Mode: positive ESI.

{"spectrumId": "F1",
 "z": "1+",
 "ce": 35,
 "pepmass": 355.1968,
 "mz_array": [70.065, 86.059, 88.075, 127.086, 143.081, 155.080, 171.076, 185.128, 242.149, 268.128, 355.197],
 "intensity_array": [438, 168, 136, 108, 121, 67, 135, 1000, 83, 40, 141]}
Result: Assigned ions: 185.128 C9H17N2O2+, 70.065 C4H8N+. C16H27N4O5+; most likely C16H26N4O5 as [M+H]+. No structure assigned. Class: Carboxylic acids and derivatives. (p = 0.95). tR 583 s.
Ranked candidates for C16H26N4O5 [M+H]+: O=C(NCC(=O)N1CCCC1C(=O)N1CCOCC1)C1CC(O)CN1 (in silico) (13%) | not listed (87%)

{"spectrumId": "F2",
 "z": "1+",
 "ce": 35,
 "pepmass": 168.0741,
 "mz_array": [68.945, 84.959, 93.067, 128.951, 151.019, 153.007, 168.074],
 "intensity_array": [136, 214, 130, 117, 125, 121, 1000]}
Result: No annotation. tR 597 s.

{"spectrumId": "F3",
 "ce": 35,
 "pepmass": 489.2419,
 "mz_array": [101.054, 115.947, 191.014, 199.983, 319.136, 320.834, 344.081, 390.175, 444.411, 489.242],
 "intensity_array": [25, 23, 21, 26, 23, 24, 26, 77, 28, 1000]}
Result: No annotation. tR 590 s.

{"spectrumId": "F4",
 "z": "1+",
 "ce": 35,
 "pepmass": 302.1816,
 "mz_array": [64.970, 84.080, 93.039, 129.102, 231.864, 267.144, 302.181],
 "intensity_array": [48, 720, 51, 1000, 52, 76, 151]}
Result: Composition C12H24N5O4+; not identified further. This ion alone may not settle the call. (p = 0.90). tR 596 s.

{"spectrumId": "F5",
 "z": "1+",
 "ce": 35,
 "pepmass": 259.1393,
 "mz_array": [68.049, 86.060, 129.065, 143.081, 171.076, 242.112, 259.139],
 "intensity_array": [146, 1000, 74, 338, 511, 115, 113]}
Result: Composition C10H19N4O4+; not identified further. Class: Carboxylic acids and derivatives. (p = 1.00). tR 595 s.

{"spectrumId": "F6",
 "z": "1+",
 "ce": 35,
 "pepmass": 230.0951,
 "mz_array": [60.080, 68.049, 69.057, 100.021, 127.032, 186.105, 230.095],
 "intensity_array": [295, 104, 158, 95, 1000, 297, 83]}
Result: Peaks explained: 186.105 C8H16N3S+, 127.032 C5H7N2S+, 100.021 C4H6NS+, 68.049 C4H6N+, 60.080 C3H10N+. [M+H]+ of Ergothioneine (C9H15N3O2S); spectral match. C[N+](C)(C)C(Cc1c[nH]c(=S)[nH]1)C(=O)[O-]. (Carboxylic acids and derivatives). tR 582 s.

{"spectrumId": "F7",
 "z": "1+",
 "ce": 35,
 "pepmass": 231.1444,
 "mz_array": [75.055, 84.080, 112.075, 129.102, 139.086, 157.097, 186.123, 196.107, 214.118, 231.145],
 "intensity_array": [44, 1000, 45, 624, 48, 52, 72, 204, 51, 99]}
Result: Fragment formulas: 214.118 C9H16N3O3+, 196.107 C9H14N3O2+, 186.123 C8H16N3O2+, 157.097 C7H13N2O2+, 129.102 C6H13N2O+, 84.080 C5H10N+. C9H19N4O3+; most likely C9H18N4O3 as [M+H]+. No structure assigned. Class: Carboxylic acids and derivatives. (p = 0.77). tR 599 s.

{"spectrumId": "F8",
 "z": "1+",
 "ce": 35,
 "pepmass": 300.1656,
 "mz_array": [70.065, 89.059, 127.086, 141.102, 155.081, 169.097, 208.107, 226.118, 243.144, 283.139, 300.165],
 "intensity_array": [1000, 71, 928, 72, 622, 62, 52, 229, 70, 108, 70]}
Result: Assigned ions: 283.139 C12H19N4O4+, 226.118 C10H16N3O3+, 155.081 C7H11N2O2+, 141.102 C7H13N2O+, 127.086 C6H11N2O+, 70.065 C4H8N+. C12H22N5O4+; most likely C12H21N5O4 as [M+H]+. No structure assigned. Class: Polypeptides. (p = 0.98). tR 589 s.
Ranked candidates for C12H21N5O4 [M+H]+: CC(NC(=O)C1CCCN1C(=O)CN)C(=O)NCC(N)=O (in silico) (21%) | not listed (79%)

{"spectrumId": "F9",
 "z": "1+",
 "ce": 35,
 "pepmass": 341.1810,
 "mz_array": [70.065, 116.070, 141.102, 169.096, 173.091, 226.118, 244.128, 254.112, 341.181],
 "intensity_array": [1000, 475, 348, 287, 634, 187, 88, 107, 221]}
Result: Assigned ions: 173.091 C7H13N2O3+, 141.102 C7H13N2O+, 116.070 C5H10NO2+, 70.065 C4H8N+. C15H25N4O5+; most likely C15H24N4O5 as [M+H]+. No structure assigned. Class: Polypeptides. (p = 1.00). tR 591 s.
Ranked candidates for C15H24N4O5 [M+H]+: CC(NC(=O)C1CCCN1)C(=O)NCC(=O)N1CCCC1C(=O)O (in silico) (23%) | not listed (77%)

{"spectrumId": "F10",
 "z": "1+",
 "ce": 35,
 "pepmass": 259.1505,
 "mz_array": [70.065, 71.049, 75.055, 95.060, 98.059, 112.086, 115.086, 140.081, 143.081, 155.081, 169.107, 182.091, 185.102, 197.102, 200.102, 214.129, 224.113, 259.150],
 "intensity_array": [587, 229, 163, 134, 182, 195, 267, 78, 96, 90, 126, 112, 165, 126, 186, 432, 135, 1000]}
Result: Peaks explained: 214.129 C8H16N5O2+, 115.086 C5H11N2O+, 70.065 C4H8N+. C9H19N6O3+; most likely C9H18N6O3 as [M+H]+. No structure assigned. Class: Carboxylic acids and derivatives. (p = 0.97). tR 582 s.
Ranked candidates for C9H18N6O3 [M+H]+: NC(=O)C(CCCN=C(N)N)NC(=O)CNC=O (16%) | NC(=O)CNC(=O)C(CCCN=C(N)N)NC=O (in silico) (14%) | NCC(=O)NC(CCCN=C(N)N)C(=O)NC=O (in silico) (3%) | not listed (67%)

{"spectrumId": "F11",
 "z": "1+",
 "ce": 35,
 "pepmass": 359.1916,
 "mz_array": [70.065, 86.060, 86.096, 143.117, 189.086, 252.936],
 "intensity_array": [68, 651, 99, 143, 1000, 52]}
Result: Fragment formulas: 189.086 C7H13N2O4+, 86.060 C4H8NO+. C15H27N4O6+; most likely C15H26N4O6 as [M+H]+. No structure assigned. Class: Carboxylic acids and derivatives. (p = 1.00). tR 599 s.
Ranked candidates for C15H26N4O6 [M+H]+: CC(C)CC(NC(=O)CN)C(=O)N1CC(O)CC1C(=O)NCC(=O)O (in silico) (10%) | CCC(C)C(NC(=O)CN)C(=O)N1CC(O)CC1C(=O)NCC(=O)O (in silico) (4%) | not listed (86%)

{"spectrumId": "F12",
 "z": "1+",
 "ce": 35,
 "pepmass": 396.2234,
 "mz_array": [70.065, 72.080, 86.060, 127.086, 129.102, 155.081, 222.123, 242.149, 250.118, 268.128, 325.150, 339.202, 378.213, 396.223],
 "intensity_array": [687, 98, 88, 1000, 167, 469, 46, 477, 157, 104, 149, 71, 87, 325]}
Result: Peaks explained: 242.149 C11H20N3O3+, 127.086 C6H11N2O+, 70.065 C4H8N+. C18H30N5O5+; most likely C18H29N5O5 as [M+H]+. No structure assigned. Class: Carboxylic acids and derivatives. (p = 0.96). tR 585 s.
Ranked candidates for C18H29N5O5 [M+H]+: NCC(=O)N1CCCC1C(=O)N1CC(O)CC1C(=O)NCC(=O)N1CCCC1 (in silico) (15%) | not listed (85%)

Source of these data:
Sample origin: Homo sapiens
MS platform: Obitrap ID-X Tribrid
Clinical group: deceased body donor
Decomposition stage: Skeletonised
Time: 834 days post-mortem
Method: HILIC, positive ESI, metabolomics
Material: tibial bone
Dataset: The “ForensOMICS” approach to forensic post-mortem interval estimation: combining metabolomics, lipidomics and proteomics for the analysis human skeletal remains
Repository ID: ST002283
